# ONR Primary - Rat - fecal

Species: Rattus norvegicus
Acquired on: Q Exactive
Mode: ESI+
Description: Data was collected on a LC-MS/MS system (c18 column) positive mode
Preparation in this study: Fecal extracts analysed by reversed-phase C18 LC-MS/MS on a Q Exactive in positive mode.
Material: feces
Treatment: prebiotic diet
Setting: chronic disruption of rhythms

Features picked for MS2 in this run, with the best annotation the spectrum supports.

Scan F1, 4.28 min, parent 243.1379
strong (>30%): 199.1120 [C14H15O+ loss of C2H4O] 215.1434 [C15H19O+ loss of CO] 243.1382 [precursor]
medium (5-30%): 135.0805 [C9H11O+] 159.0809 [C11H11O+ loss of C5H8O] 163.0757 [C10H11O2+ loss of C6H8] 173.0963 [C12H13O+ loss of C4H6O] 183.1171 [C14H15+ loss of C2H4O2] 186.1039 [C13H14O+•] 187.1118 [C13H15O+ loss of C3H4O] 197.1326 [C15H17+ loss of CH2O2] 201.1274 [C14H17O+ loss of C2H2O] 225.1276 [C16H17O+ loss of H2O]
weak (<5%): 55.0548 [C4H7+] 79.0545 [C6H7+] 81.0699 [C6H9+] 91.0544 [C7H7+] 109.0649 [C7H9O+] 127.0753 [C7H11O2+] 131.0857 [C10H11+] 145.1010 [C11H13+ loss of C5H6O2] 147.0807 [C10H11O+ loss of C6H8O] 155.0856 [C12H11+ loss of C4H8O2] 157.1016 [C12H13+ loss of C4H6O2] 159.1168 [C12H15+ loss of C4H4O2] 161.0963 [C11H13O+ loss of C5H6O] 169.1008 [C13H13+ loss of C3H6O2] 173.1330 [C13H17+ loss of C3H2O2] 174.1044 187.0750 [C12H11O2+ loss of C4H8] 187.1480 [C14H19+ loss of C2O2] 200.1164 210.1043 216.1467
What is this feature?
Ion formula C16H19O2+; adduct and structure open.

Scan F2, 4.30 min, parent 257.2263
strong (>30%): 121.1013 [C9H13+] 135.1169 [C10H15+] 147.1170 [C11H15+] 161.1326 [C12H17+ loss of C7H12] 175.1483 [C13H19+ loss of C6H10] 257.2264 [precursor]
medium (5-30%): 67.0547 [C5H7+] 81.0701 [C6H9+] 83.0858 [C6H11+] 93.0700 [C7H9+] 95.0856 [C7H11+] 105.0699 [C8H9+] 107.0855 [C8H11+] 109.1013 [C8H13+] 119.0858 [C9H11+] 123.1169 [C9H15+] 133.1013 [C10H13+] 149.1328 [C11H17+] 189.1640 [C14H21+ loss of C5H8]
weak (<5%): 69.0702 [C5H9+] 79.0545 [C6H7+] 91.0543 [C7H7+] 137.1327 [C10H17+] 140.0683 163.1485 [C12H19+ loss of C7H10] 171.1163 [C13H15+ loss of C6H14] 173.1328 [C13H17+ loss of C6H12] 176.1516 187.1479 [C14H19+ loss of C5H10] 201.1639 [C15H21+ loss of C4H8] 211.1481
Best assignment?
Ion formula C19H29+; adduct and structure open. Class: Steroids and steroid derivatives.
Chance of each structure: Androstane-3,17-diol, CC12CCC3C(CCC4CC(O)CCC43C)C1CCC2O as [M+H-2H2O]+ (0.08); CC12CCCC1C1CC=C3CC(O)CCC3(C)C1CC2 as [M+H-H2O]+ (0.08); CC12CCCC=C1CCC1C2CCC2(C)C(O)CCC12 as [M+H-H2O]+ (0.08); something else (0.76)

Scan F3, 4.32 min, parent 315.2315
strong (>30%): 315.2316 [precursor]
medium (5-30%): 81.0701 [C6H9+] 93.0699 [C7H9+] 95.0856 [C7H11+] 105.0702 [C8H9+] 107.0857 [C8H11+] 109.1014 [C8H13+] 119.0857 [C9H11+] 121.1013 [C9H13+] 131.0858 [C10H11+] 133.1012 [C10H13+] 135.1168 [C10H15+] 145.1013 [C11H13+] 147.1168 [C11H15+] 149.1327 [C11H17+] 157.1011 [C12H13+] 159.1171 [C12H15+] 161.1325 [C12H17+] 171.1171 [C13H15+] 173.1329 [C13H17+] 183.1169 [C14H15+] 185.1326 [C14H17+] 193.1228 [C12H17O2+] 209.1329 251.1804 [C19H23+ loss of C2H8O2] 253.1950 [C19H25+ loss of C2H6O2] 255.2104 [C19H27+ loss of C2H4O2] 269.1892 [C19H25O+ loss of C2H6O] 279.2104 [C21H27+ loss of 2 H2O] 297.2206 [C21H29O+ loss of H2O]
weak (<5%): 169.1010 [C13H13+] 175.1124 [C12H15O+] 175.1481 [C13H19+] 187.1123 [C13H15O+] 197.1319 [C15H17+] 199.1485 [C15H19+]
What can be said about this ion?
Ion formula C21H31O2+; adduct and structure open.

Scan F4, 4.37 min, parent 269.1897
strong (>30%): 195.1169 [C15H15+ loss of C4H10O] 251.1795 [C19H23+ loss of H2O] 269.1900 [precursor]
medium (5-30%): 81.0701 [C6H9+] 95.0856 [C7H11+] 129.0698 [C10H9+] 149.0962 [C10H13O+] 155.0856 [C12H11+] 157.1015 [C12H13+] 167.0857 [C13H11+] 169.1014 [C13H13+] 175.1120 [C12H15O+ loss of C7H10] 181.1012 [C14H13+ loss of C5H12O] 183.1168 [C14H15+ loss of C5H10O] 189.1274 [C13H17O+ loss of C6H8] 196.1205 199.1116 [C14H15O+ loss of C5H10] 209.1171 209.1330 [C16H17+ loss of C3H8O] 213.1276 [C15H17O+ loss of C4H8] 223.1485 [C17H19+ loss of C2H6O] 227.1435 [C16H19O+ loss of C3H6] 236.1559 252.1826
weak (<5%): 69.0703 [C5H9+] 143.0856 [C11H11+] 145.1012 [C11H13+] 171.1168 [C13H15+ loss of C6H10O] 187.1121 [C13H15O+ loss of C6H10] 201.1274 [C14H17O+ loss of C5H8] 210.1393
Best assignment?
Ion formula C19H25O+; adduct and structure open.

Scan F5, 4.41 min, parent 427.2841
strong (>30%): 88.0758 95.0857 [C7H11+] 107.0855 [C8H11+] 239.1428 [C17H19O+] 257.1540 [C17H21O2+] 275.1636 [C17H23O3+] 427.2899 [precursor]
medium (5-30%): 69.0703 [C5H9+] 81.0701 [C6H9+] 93.0700 [C7H9+] 97.0650 [C6H9O+] 105.0699 [C8H9+] 109.1013 [C8H13+] 119.0858 [C9H11+] 121.1011 [C9H13+] 123.1169 [C9H15+] 131.0855 [C10H11+] 133.1012 [C10H13+] 145.1017 [C11H13+] 147.1174 [C11H15+] 149.0599 [C9H9O2+] 153.1279 [C10H17O+] 157.1011 [C12H13+] 159.1175 [C12H15+] 161.0963 [C11H13O+] 169.1012 [C13H13+] 171.1166 [C13H15+] 173.0967 [C12H13O+] 183.1159 185.1324 [C14H17+] 191.1064 [C12H15O2+] 195.1166 [C15H15+] 211.1492 [C16H19+] 213.1637 [C16H21+] 391.2602 409.2730 [C27H37O3+ loss of H2O]
Which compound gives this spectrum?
Ion formula C27H39O4+; adduct and structure open.

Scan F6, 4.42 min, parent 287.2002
strong (>30%): 133.1013 [C10H13+] 241.1952 [C18H25+ loss of CH2O2] 287.2002 [precursor]
medium (5-30%): 81.0706 [C6H9+] 93.0705 [C7H9+] 95.0855 [C7H11+] 105.0704 [C8H9+] 107.0862 [C8H11+] 109.1017 [C8H13+] 119.0858 [C9H11+] 121.1017 [C9H13+] 143.0862 [C11H11+] 145.1017 [C11H13+] 147.1178 [C11H15+] 149.1333 [C11H17+] 157.1017 [C12H13+] 159.1166 [C12H15+] 171.1176 [C13H15+] 173.1331 [C13H17+] 185.1331 [C14H17+] 199.1489 [C15H19+ loss of C4H8O2] 213.1643 [C16H21+ loss of C3H6O2] 269.1910 [C19H25O+ loss of H2O]
weak (<5%): 55.0549 [C4H7+] 69.0706 [C5H9+] 97.1014 [C7H13+] 139.0756 [C8H11O2+] 159.0812 [C11H11O+] 171.1312 173.0970 [C12H13O+] 201.1622 205.1231 [C13H17O2+ loss of C6H10] 209.1333 [C16H17+ loss of C3H10O2] 213.1286 [C15H17O+ loss of C4H10O] 231.1380 [C15H19O2+ loss of C4H8] 269.1617
Annotation?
Ion formula C19H27O2+; adduct and structure open.

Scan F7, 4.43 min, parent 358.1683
strong (>30%): 243.1382 [C16H19O2+] 261.1486 [C16H21O3+ loss of CH7NO2S] 341.1422 [C17H25O5S+ loss of NH3]
medium (5-30%): 99.0442 [C5H7O2+] 199.1120 [C14H15O+] 215.1436 [C15H19O+] 227.0739 [C11H15O3S+] 244.1416 262.1519 323.1314 [C17H23O4S+ loss of H2O + NH3]
Identity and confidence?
Ion formula C17H28NO5S+; adduct and structure open.

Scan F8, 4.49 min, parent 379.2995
strong (>30%): 379.3004 [precursor]
medium (5-30%): 69.0704 [C5H9+] 81.0703 [C6H9+] 83.0860 [C6H11+] 93.0702 [C7H9+] 95.0857 [C7H11+] 107.0856 [C8H11+] 109.1014 [C8H13+] 119.0857 [C9H11+] 121.1013 [C9H13+] 131.0861 [C10H11+] 143.0857 [C11H11+] 145.1010 [C11H13+] 147.1171 [C11H15+] 149.1329 [C11H17+] 157.1012 [C12H13+] 159.1176 [C12H15+] 169.1022 [C13H13+] 171.1172 [C13H15+] 173.1331 [C13H17+] 183.1169 [C14H15+] 185.1326 [C14H17+] 197.1331 [C15H17+] 199.1488 [C15H19+] 211.1495 213.1640 [C16H21+] 225.1646 [C17H21+] 237.1629 251.1796 [C19H23+] 253.1952 [C19H25+] 297.2199 361.2899 [C27H37+ loss of H2O]
weak (<5%): 105.0703 [C8H9+] 133.1014 [C10H13+] 209.1333 [C16H17+] 269.1901 [C19H25O+]
Identity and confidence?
Ion formula C27H39O+; adduct and structure open. Class: Steroids and steroid derivatives.

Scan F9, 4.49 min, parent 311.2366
strong (>30%): 253.1949 [C19H25+ loss of C3H6O] 293.2267 [C22H29+ loss of H2O] 311.2367 [precursor]
medium (5-30%): 81.0704 [C6H9+] 93.0702 [C7H9+] 95.0860 [C7H11+] 107.0859 [C8H11+] 109.1017 [C8H13+] 131.0862 [C10H11+] 145.1017 [C11H13+] 147.1172 [C11H15+] 157.1023 [C12H13+] 159.1176 [C12H15+] 171.1175 [C13H15+] 185.1334 [C14H17+] 201.1641 [C15H21+] 217.1592 [C15H21O+ loss of C7H10] 237.1653 241.1964 [C18H25+ loss of C4H6O]
weak (<5%): 69.0704 [C5H9+] 83.0856 [C6H11+] 85.0651 [C5H9O+] 119.0860 [C9H11+] 121.1016 [C9H13+] 133.1013 [C10H13+] 135.1167 [C10H15+] 149.1333 [C11H17+] 161.1323 [C12H17+] 183.1175 [C14H15+] 187.1479 [C14H19+] 197.1326 [C15H17+] 199.1484 [C15H19+] 203.1445 254.2008 265.1570 283.2411 [C21H31+ loss of CO]
Best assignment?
Ion formula C22H31O+; adduct and structure open.

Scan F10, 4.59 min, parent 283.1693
strong (>30%): 227.1071 [C15H15O2+ loss of C4H8] 237.1641 [C18H21+ loss of CH2O2] 283.1697 [precursor]
medium (5-30%): 69.0703 [C5H9+] 81.0702 [C6H9+] 95.0857 [C7H11+] 105.0699 [C8H9+] 107.0855 [C8H11+] 109.1014 [C8H13+] 119.0857 [C9H11+] 121.1015 [C9H13+] 131.0857 [C10H11+] 133.1014 [C10H13+] 135.1166 [C10H15+] 143.0856 [C11H11+] 145.1013 [C11H13+] 147.1170 [C11H15+] 155.0858 [C12H11+] 157.1014 [C12H13+] 159.1174 [C12H15+] 169.1015 [C13H13+] 173.1326 [C13H17+] 181.1015 [C14H13+] 187.1484 [C14H19+ loss of C5H4O2] 189.0913 [C12H13O2+ loss of C7H10] 195.1175 [C15H15+ loss of C4H8O2] 201.1633 [C15H21+ loss of C4H2O2] 203.1070 [C13H15O2+ loss of C6H8] 209.1324 [C16H17+ loss of C3H6O2] 210.1404 213.0912 [C14H13O2+ loss of C5H10] 238.1668 241.1224 [C16H17O2+ loss of C3H6]
weak (<5%): 161.1324 [C12H17+] 175.1481 [C13H19+] 213.1639 [C16H21+ loss of C3H2O2]
Best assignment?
Ion formula C19H23O2+; adduct and structure open.

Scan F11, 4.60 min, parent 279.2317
strong (>30%): 67.0547 [C5H7+] 81.0702 [C6H9+] 95.0856 [C7H11+] 109.1012 [C8H13+] 279.2327 [precursor]
medium (5-30%): 55.0549 [C4H7+] 69.0705 [C5H9+] 79.0544 [C6H7+] 83.0860 [C6H11+] 93.0704 [C7H9+] 107.0860 [C8H11+] 113.0968 [C7H13O+] 121.1014 [C9H13+] 123.1167 [C9H15+] 131.0860 [C10H11+] 135.1175 [C10H15+] 137.1326 [C10H17+] 145.1020 [C11H13+] 147.1175 [C11H15+] 149.1331 [C11H17+] 173.1335 195.1168 232.1258 246.1418 251.1447 261.1644 261.2226 [C18H29O+ loss of H2O] 264.1515
weak (<5%): 97.1015 [C7H13+] 133.1015 [C10H13+] 157.1022 209.1337 221.1326 251.1803
Identity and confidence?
Ion formula C18H31O2+; adduct and structure open. Class: Fatty Acyls.

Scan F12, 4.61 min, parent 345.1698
strong (>30%): 217.0864 [C13H13O3+] 345.1702 [precursor]
medium (5-30%): 157.1015 [C12H13+] 177.0549 [C10H9O3+] 218.0897 229.0862 [C14H13O3+] 243.1018 [C15H15O3+] 253.1589 [C18H21O+ loss of C2H4O4] 299.1641 [C19H23O3+ loss of CH2O2]
What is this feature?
Ion formula C20H25O5+; adduct and structure open. Class: Prenol lipids.

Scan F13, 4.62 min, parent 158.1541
strong (>30%): 102.0915 [C5H12NO+ loss of C4H8] 158.1542 [precursor]
medium (5-30%): 57.0704 [C4H9+]
Annotation?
Likely formula C9H19NO ([M+H]+, ion C9H20NO+).

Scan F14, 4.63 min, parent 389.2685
strong (>30%): 159.1177 [C12H15+] 335.2361 [C24H31O+ loss of 3 H2O] 353.2482 [C24H33O2+ loss of 2 H2O] 371.2582 [C24H35O3+ loss of H2O] 389.2692 [precursor]
medium (5-30%): 81.0702 [C6H9+] 93.0702 [C7H9+] 95.0856 [C7H11+] 99.0443 [C5H7O2+] 105.0700 [C8H9+] 107.0854 [C8H11+] 109.1009 [C8H13+] 119.0859 [C9H11+] 121.1019 [C9H13+] 125.0962 [C8H13O+] 133.1012 [C10H13+] 143.0855 [C11H11+] 145.1013 [C11H13+] 147.1171 [C11H15+] 157.1016 [C12H13+] 177.1279 [C12H17O+] 185.1318 [C14H17+] 187.1473 197.1327 [C15H17+] 213.1623 225.1635 [C17H21+] 243.1368 317.2273 [C24H29+ loss of H8O4] 354.2516 372.2612
weak (<5%): 135.1166 [C10H15+] 149.0964 [C10H13O+] 173.1329 [C13H17+] 211.1497 227.1437 [C16H19O+] 229.1590 [C16H21O+]
What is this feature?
Ion formula C24H37O4+; adduct and structure open. Class: Steroids and steroid derivatives.

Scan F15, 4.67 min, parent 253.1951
strong (>30%): 197.1326 [C15H17+ loss of C4H8] 253.1955 [precursor]
medium (5-30%): 97.1013 [C7H13+] 157.1014 [C12H13+ loss of C7H12] 169.1014 [C13H13+ loss of C6H12] 171.1173 [C13H15+ loss of C6H10] 183.1174 [C14H15+ loss of C5H10] 211.1491 [C16H19+ loss of C3H6]
weak (<5%): 55.0548 [C4H7+] 81.0702 [C6H9+] 83.0859 [C6H11+] 95.0858 [C7H11+] 105.0700 [C8H9+] 109.1012 [C8H13+] 129.0698 [C10H9+] 131.0861 [C10H11+] 143.0856 [C11H11+] 155.0855 [C12H11+ loss of C7H14] 159.1173 [C12H15+ loss of C7H10] 189.1275 193.1218 235.1330
What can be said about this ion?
Ion formula C19H25+; adduct and structure open.

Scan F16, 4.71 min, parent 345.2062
strong (>30%): 165.0915 [C10H13O2+] 203.1069 [C13H15O2+] 345.2066 [precursor]
medium (5-30%): 81.0702 [C6H9+] 93.0700 [C7H9+] 95.0857 [C7H11+] 107.0858 [C8H11+] 109.1011 [C8H13+] 133.1013 [C10H13+] 135.1169 [C10H15+] 149.0963 [C10H13O+] 151.1122 [C10H15O+] 177.0913 [C11H13O2+] 189.0914 [C12H13O2+] 191.1060 [C12H15O2+] 217.0863 [C13H13O3+] 217.1230 [C14H17O2+] 229.1226 [C15H17O2+] 327.1971 [C21H27O3+ loss of H2O]
weak (<5%): 149.1325 [C11H17+] 175.1120 [C12H15O+] 189.1275 [C13H17O+]
Which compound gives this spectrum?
Ion formula C21H29O4+; adduct and structure open.

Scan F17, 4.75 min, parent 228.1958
strong (>30%): 67.0546 [C5H7+] 81.0703 [C6H9+] 83.0859 [C6H11+] 95.0857 [C7H11+] 109.1014 [C8H13+] 175.1485 [C13H19+ loss of 2 H2O + NH3]
medium (5-30%): 55.0548 [C4H7+] 59.0038 69.0704 [C5H9+] 93.0703 [C7H9+] 97.0650 [C6H9O+] 97.1015 [C7H13+] 107.0857 [C8H11+] 111.0803 [C7H11O+] 119.0859 [C9H11+] 133.1017 [C10H13+ loss of C3H13NO2] 135.1173 [C10H15+ loss of C3H11NO2] 137.1646 145.1016 147.0800 147.1175 [C11H15+ loss of C2H11NO2] 157.1009 185.1324 193.1588 [C13H21O+ loss of H2O + NH3]
Best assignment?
Ion formula C13H26NO2+; adduct and structure open.

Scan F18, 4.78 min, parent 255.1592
strong (>30%): 195.1382 [C12H19O2+ loss of C2H4O2]
medium (5-30%): 57.0704 [C4H9+] 95.0857 [C7H11+] 109.1014 [C8H13+] 137.0962 [C9H13O+] 139.0755 [C8H11O2+] 149.1327 [C11H17+] 151.1483 [C11H19+] 167.1432 [C11H19O+ loss of C3H4O3] 196.1417 255.1581 [precursor]
weak (<5%): 125.0965 [C8H13O+] 191.1426 [C13H19O+ loss of CH2O2 + H2O] 193.1595 [C13H21O+ loss of CH2O3]
Annotation?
Ion formula C14H23O4+; adduct and structure open.
